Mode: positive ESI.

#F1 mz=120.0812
moz=103.055, rel_int=1000, id=C8H7+ loss of NH3
moz=77.040, rel_int=417, id=C6H5+ loss of C2H5N
moz=91.055, rel_int=404, id=C7H7+ loss of CH3N
moz=95.050, rel_int=180
moz=105.046, rel_int=149
moz=104.058, rel_int=130
moz=120.082, rel_int=124, id=C8H10N+ precursor
moz=118.065, rel_int=101
moz=92.058, rel_int=56
moz=106.050, rel_int=46
moz=102.045, rel_int=45
moz=93.068, rel_int=43
moz=78.044, rel_int=33
moz=65.040, rel_int=30
Call: Ion formula C8H10N+; adduct and structure open. Retention time: 29 s.

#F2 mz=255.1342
moz=148.113, rel_int=1000, id=C10H14N+
moz=120.080, rel_int=913, id=C8H10N+
moz=175.121, rel_int=288
moz=133.089, rel_int=214, id=C9H11N+•
moz=166.087, rel_int=193, id=C9H12NO2+ loss of C3H7NO2
moz=132.081, rel_int=155, id=C9H10N+
moz=84.081, rel_int=146, id=C5H10N+
moz=186.969, rel_int=119
moz=149.117, rel_int=110
moz=96.083, rel_int=108
moz=121.087, rel_int=100
moz=176.110, rel_int=97
moz=134.092, rel_int=96
moz=150.092, rel_int=92, id=C9H12NO+
moz=149.059, rel_int=90
moz=159.102, rel_int=82, id=C8H15O3+ loss of C4H4N2O
moz=103.055, rel_int=77, id=C8H7+
moz=158.098, rel_int=77
moz=91.055, rel_int=73, id=C7H7+
moz=148.078, rel_int=70
moz=113.963, rel_int=65
moz=107.047, rel_int=65
moz=160.102, rel_int=61
moz=163.120, rel_int=58
moz=84.960, rel_int=57
moz=161.109, rel_int=56, id=C10H13N2+ loss of C2H6O4
moz=160.076, rel_int=55, id=C10H10NO+ loss of C2H9NO3
Call: Ion formula C12H19N2O4+; adduct and structure open. This ion alone may not settle the call. Retention time: 47 s.

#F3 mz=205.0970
moz=146.060, rel_int=1000, id=C9H8NO+ loss of C2H5NO
moz=118.065, rel_int=936, id=C8H8N+ loss of C3H5NO2
moz=144.080, rel_int=454, id=C10H10N+ loss of CH3NO2
moz=143.073, rel_int=401, id=C10H9N+•
moz=132.081, rel_int=281, id=C9H10N+ loss of C2H3NO2
moz=170.061, rel_int=211, id=C11H8NO+ loss of H2O + NH3
moz=130.066, rel_int=196, id=C9H8N+ indolylmethyl (quinolinium)
moz=142.065, rel_int=179, id=C10H8N+ loss of CH5NO2
moz=188.070, rel_int=156, id=C11H10NO2+ loss of NH3
moz=115.055, rel_int=155, id=C9H7+ loss of C2H6N2O2
moz=159.092, rel_int=118, id=C10H11N2+ tryptophan immonium
moz=117.060, rel_int=114
moz=91.055, rel_int=53, id=C7H7+
moz=119.068, rel_int=48
moz=145.084, rel_int=39
moz=147.062, rel_int=39
moz=155.061, rel_int=29
moz=160.094, rel_int=25
moz=131.070, rel_int=24
moz=160.075, rel_int=22
moz=144.039, rel_int=20
Call: [M+H]+, C11H12N2O2, NC(Cc1c[nH]c2ccccc12)C(=O)O, Tryptophan [level 2] No standard was run, so an isomer is possible. Compound class: Indoles and derivatives. Retention time: 53 s.

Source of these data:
Organism or sample type: Acinonyx jubatus
Instrument: maXis
Extract: 50% methanol
Treatment: beef-only diet
Material: feces
Method: C18 UHPLC, maXis Q-TOF, positive mode
Data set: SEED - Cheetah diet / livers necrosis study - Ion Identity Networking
